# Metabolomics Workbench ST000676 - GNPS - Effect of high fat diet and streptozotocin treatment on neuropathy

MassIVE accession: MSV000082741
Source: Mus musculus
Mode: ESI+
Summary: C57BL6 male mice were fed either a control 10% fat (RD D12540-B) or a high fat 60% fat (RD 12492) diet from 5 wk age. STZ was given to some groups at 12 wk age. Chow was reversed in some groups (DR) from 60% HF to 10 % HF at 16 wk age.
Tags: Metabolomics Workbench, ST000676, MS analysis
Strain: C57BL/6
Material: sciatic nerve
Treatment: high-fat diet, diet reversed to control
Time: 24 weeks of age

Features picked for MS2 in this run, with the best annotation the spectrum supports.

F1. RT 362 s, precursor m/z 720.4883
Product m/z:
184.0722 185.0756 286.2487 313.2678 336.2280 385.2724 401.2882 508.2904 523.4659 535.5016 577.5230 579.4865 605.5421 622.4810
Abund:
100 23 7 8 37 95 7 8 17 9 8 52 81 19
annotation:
[C5H15NO4P+] - - - [C16H35NO4P+] - - - - - - - - -
ID: The ion is C41H71NO7P+. Class: Glycerophospholipids.

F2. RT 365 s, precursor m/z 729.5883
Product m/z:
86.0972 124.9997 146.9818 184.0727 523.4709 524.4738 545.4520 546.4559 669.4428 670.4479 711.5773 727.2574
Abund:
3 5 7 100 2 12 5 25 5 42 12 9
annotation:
- [C2H6O4P+] - [C5H15NO4P+] - - - - - - [C41H80N2O5P+ loss of H2O] -
ID: Lipid SM 36:2;O2 (C41H81N2O6P, [M+H]+); chains and positions are not fixed.

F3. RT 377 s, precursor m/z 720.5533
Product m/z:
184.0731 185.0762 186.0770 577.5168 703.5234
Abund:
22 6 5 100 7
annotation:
[C5H15NO4P+] - - [C37H69O4+] [C39H76O8P+ loss of NH3]
ID: The ion is C39H79NO8P+. Class: Glycerophospholipids.

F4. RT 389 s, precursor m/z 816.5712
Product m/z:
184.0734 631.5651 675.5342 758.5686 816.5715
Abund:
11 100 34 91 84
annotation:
- [C41H75O4+] [C38H76O7P+] [C42H81NO8P+ loss of C2H2O2] [C44H83NO10P+ precursor]
ID: phosphatidylserine; PS 38:2; C44H82NO10P; [M+H]+.

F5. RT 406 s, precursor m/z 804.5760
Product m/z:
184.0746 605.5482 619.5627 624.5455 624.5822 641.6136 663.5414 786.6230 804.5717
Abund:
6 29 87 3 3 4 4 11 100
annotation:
- [C39H73O4+] [C40H75O4+] - - - - - [C43H83NO10P+ precursor]
ID: [M+H]+ of PS 37:1, C43H82NO10P (rule-based lipid annotation).

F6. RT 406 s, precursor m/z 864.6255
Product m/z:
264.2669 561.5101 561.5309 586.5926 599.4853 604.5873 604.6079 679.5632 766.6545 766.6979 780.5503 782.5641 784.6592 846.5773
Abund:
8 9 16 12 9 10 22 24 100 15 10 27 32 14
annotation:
[C18H34N+] [C33H69O6+] - [C40H76NO+] [C35H67O7+] [C40H78NS+] - [C45H75O4+] [C46H88NO7+ loss of H2O4S] - - [C44H80NO8S+ loss of C2H10O3] - -
ID: C46H90NO11S+; most likely C46H89NO11S as [M+H]+. No structure assigned. Class: Sphingolipids.

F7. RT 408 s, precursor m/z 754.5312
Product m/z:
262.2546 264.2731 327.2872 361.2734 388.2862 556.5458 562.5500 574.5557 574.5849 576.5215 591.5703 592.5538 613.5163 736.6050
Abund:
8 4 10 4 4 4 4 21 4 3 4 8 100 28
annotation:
- - - - - - - [C38H72NO2+] - - [C39H75O3+] - [C40H69O4+] -
ID: C42H77NO8P+; most likely C42H76NO8P as [M+H]+. No structure assigned. Class: Glycerophospholipids.

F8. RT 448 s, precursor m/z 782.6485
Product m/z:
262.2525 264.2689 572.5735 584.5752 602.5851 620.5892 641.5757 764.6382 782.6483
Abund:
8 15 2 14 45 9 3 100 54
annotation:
[C18H32N+] [C18H34N+] - [C40H74NO+] [C40H76NO2+] - - [C46H86NO7+ loss of H2O] [C46H88NO8+ precursor]
ID: The ion is C46H88NO8+. Class: Sphingolipids.

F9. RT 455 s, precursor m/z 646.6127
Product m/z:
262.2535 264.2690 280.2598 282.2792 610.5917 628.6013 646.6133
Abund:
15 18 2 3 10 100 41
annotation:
[C18H32N+] [C18H34N+] - - [C42H76NO+ loss of 2 H2O] [C42H78NO2+ loss of H2O] [C42H80NO3+ precursor]
ID: The ion is C42H80NO3+.

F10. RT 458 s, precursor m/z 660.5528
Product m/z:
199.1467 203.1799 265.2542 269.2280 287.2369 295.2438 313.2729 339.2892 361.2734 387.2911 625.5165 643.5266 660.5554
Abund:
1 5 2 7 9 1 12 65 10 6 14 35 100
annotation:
- [C15H23+] - [C20H29+] [C20H31O+] - [C19H37O3+] [C21H39O3+] [C23H37O3+] [C25H39O3+] [C41H69O4+ loss of H2O + NH3] [C41H71O5+ loss of NH3] [C41H74NO5+ precursor]
ID: DG 38:5, C41H70O5, [M+NH4]+; diacylglycerol by its class-specific fragments.

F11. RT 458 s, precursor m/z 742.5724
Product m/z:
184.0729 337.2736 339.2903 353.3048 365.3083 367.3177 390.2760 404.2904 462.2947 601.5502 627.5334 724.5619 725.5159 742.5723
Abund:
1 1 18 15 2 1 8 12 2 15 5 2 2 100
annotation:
[C5H15NO4P+] [C21H37O3+] [C21H39O3+] [C22H41O3+] [C26H39N+•] - [C20H41NO4P+] [C21H43NO4P+] - - [C41H71O4+] [C42H79NO6P+ loss of H2O] - [C42H81NO7P+ precursor]
ID: The ion is C42H81NO7P+. Class: Glycerophospholipids.

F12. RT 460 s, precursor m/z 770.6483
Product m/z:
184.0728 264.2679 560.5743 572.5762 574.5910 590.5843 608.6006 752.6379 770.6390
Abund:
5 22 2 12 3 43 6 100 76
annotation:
- [C18H34N+] [C38H74NO+] [C39H74NO+] [C39H76NO+] [C39H76NO2+] - [C45H86NO7+ loss of H2O] -
ID: Level 3: related to HexCer 35:1;O2, with +C4H8 (+56.0626 Da). (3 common, 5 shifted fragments) Likely C45H87NO8, observed as [M+H]+. Treat the relationship as a lead only.

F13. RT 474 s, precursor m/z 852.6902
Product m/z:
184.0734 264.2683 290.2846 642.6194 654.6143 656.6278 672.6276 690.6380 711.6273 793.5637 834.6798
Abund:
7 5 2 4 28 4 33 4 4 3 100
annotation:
- [C18H34N+] - [C43H80NO2+] - - [C44H82NO3+] - [C47H83O4+] - [C50H92NO8+ loss of H2O]
ID: C50H94NO9+; most likely C50H93NO9 as [M+H]+. No structure assigned. Class: Sphingolipids.

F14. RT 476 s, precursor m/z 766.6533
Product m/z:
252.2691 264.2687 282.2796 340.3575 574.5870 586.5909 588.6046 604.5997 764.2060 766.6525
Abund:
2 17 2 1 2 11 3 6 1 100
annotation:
[C17H34N+] [C18H34N+] [C18H36NO+] [C22H46NO+] - [C40H76NO+] [C40H78NO+] [C40H78NO2+] - [C46H88NO7+ precursor]
ID: The ion is C46H88NO7+.

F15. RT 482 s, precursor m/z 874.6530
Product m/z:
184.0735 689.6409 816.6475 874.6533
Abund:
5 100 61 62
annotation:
[C5H15NO4P+] [C45H85O4+] [C46H91NO8P+ loss of C2H2O2] [C48H93NO10P+ precursor]
ID: C48H93NO10P+; most likely C48H92NO10P as [M+H]+. No structure assigned.

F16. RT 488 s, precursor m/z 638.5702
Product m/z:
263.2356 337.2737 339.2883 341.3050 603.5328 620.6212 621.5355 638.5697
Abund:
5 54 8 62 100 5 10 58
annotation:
[C18H31O+] [C21H37O3+] [C21H39O3+] [C21H41O3+] [C39H71O4+ loss of H2O + NH3] - - [C39H76NO5+ precursor]
ID: diacylglycerol; DG 18:0_18:2; C39H72O5; [M+NH4]+.

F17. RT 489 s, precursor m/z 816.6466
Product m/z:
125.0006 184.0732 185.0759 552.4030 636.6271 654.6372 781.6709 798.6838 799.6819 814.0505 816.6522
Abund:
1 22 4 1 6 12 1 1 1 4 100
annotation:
[C2H6O4P+] [C5H15NO4P+] - - [C41H82NO3+] [C41H84NO4+] - - - - [C46H91NO8P+ precursor]
ID: PC 38:1, C46H90NO8P, [M+H]+; phosphatidylcholine by its class-specific fragments.

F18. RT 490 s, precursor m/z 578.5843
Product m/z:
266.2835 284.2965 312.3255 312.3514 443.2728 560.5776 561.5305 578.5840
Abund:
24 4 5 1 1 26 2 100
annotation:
[C18H36N+] [C18H38NO+] [C20H42NO+] - - [C38H74NO+ loss of H2O] - [C38H76NO2+ precursor]
ID: The ion is C38H76NO2+.

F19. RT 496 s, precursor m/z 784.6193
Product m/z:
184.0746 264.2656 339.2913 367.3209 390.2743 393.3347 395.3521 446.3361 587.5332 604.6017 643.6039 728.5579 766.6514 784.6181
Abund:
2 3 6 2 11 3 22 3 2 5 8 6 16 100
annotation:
[C12H10NO+] - - [C23H43O3+] [C20H41NO4P+] [C25H45O3+] [C25H47O3+] - - [C40H78NO2+] [C43H79O3+] [C41H79NO7P+ loss of C4H8] - [C45H87NO7P+ precursor]
ID: The ion is C45H87NO7P+. Class: Glycerophospholipids.

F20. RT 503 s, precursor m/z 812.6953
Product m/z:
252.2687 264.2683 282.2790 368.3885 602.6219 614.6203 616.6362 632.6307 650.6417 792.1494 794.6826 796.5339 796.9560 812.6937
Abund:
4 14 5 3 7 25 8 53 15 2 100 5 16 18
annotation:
[C17H34N+] [C18H34N+] [C18H36NO+] - [C41H80NO+] [C42H80NO+] [C42H82NO+] [C42H82NO2+] [C42H84NO3+] - [C48H92NO7+ loss of H2O] - - [C48H94NO8+ precursor]
ID: The ion is C48H94NO8+. Class: Sphingolipids.

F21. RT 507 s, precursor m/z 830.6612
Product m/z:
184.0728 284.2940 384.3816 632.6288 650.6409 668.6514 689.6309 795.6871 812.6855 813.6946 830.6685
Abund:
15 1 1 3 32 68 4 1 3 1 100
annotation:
[C5H15NO4P+] - - - [C42H84NO3+] [C42H86NO4+] - - - - [C47H93NO8P+ precursor]
ID: The ion is C47H93NO8P+. Class: Glycerophospholipids.

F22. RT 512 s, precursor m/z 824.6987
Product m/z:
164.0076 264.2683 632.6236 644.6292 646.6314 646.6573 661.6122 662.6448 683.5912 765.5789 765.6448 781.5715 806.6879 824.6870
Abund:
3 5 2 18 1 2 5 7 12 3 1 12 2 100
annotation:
- [C18H34N+] - [C47H80+•] - - [C43H81O4+] [C43H84NO3+] - - - - [C49H92NO7+ loss of H2O] -
ID: Fragments are those of a hexosylceramide. Mass fits HexCer 18:1;O2/25:1, C49H93NO8, as [M+H]+.

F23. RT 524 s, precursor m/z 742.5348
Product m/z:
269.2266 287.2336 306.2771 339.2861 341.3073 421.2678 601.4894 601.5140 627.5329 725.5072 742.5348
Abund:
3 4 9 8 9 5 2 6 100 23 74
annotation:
- - - - - - - - - [C41H74O8P+ loss of NH3] [C41H77NO8P+ precursor]
ID: The ion is C41H77NO8P+. Class: Glycerophospholipids.

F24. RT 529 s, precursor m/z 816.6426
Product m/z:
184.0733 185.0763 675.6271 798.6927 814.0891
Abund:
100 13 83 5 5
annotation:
[C5H15NO4P+] - [C44H83O4+] - -
ID: The ion is best explained as C46H91NO8P+.

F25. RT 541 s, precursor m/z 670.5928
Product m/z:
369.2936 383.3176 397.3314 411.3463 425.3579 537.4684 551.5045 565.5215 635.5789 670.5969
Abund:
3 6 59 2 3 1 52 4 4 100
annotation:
- [C23H43O4+] [C24H45O4+] - - - [C35H67O4+] - - [C40H80NO6+ precursor]
ID: C40H80NO6+; most likely C40H76O6 as [M+NH4]+. No structure assigned.

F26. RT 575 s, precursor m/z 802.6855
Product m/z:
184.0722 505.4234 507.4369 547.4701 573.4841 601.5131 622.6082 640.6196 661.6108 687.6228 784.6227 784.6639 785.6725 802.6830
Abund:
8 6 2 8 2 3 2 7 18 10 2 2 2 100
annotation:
- [C32H57O4+] - [C35H63O4+] [C37H65O4+] - [C44H78O+•] - [C43H81O4+] - - - - [C50H92NO6+ precursor]
ID: [M+NH4]+ of TG 47:4, C50H88O6 (rule-based lipid annotation).

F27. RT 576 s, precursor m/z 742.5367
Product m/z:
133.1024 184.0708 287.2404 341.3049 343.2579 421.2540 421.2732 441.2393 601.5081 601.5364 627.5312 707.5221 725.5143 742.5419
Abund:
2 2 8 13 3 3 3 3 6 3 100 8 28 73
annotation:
- - - [C21H41O3+] - - - - - - - - [C41H74O8P+ loss of NH3] [C41H77NO8P+ precursor]
ID: The ion is C41H77NO8P+. Class: Glycerophospholipids.

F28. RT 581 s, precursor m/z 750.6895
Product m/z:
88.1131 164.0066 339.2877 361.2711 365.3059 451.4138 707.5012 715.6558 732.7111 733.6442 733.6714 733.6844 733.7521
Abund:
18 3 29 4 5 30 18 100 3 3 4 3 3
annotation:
- - [C21H39O3+] - [C23H41O3+] [C29H55O3+] - [C47H87O4+ loss of H2O + NH3] - - [C47H89O5+ loss of NH3] - -
ID: C47H92NO5+; most likely C47H88O5 as [M+NH4]+. No structure assigned. Class: Glycerolipids.

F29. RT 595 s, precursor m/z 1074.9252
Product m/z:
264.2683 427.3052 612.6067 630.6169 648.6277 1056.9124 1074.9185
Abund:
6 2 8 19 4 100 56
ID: No confident match or formula.

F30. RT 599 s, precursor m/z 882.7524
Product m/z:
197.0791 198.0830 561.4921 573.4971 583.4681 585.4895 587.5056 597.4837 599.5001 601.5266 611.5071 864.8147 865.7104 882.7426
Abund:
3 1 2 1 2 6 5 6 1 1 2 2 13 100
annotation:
- - [C39H63NO+•] - - [C38H65O4+] [C38H67O4+] - [C39H67O4+] - [C40H67O4+] - - -
ID: Level 4: C56H100NO6+.
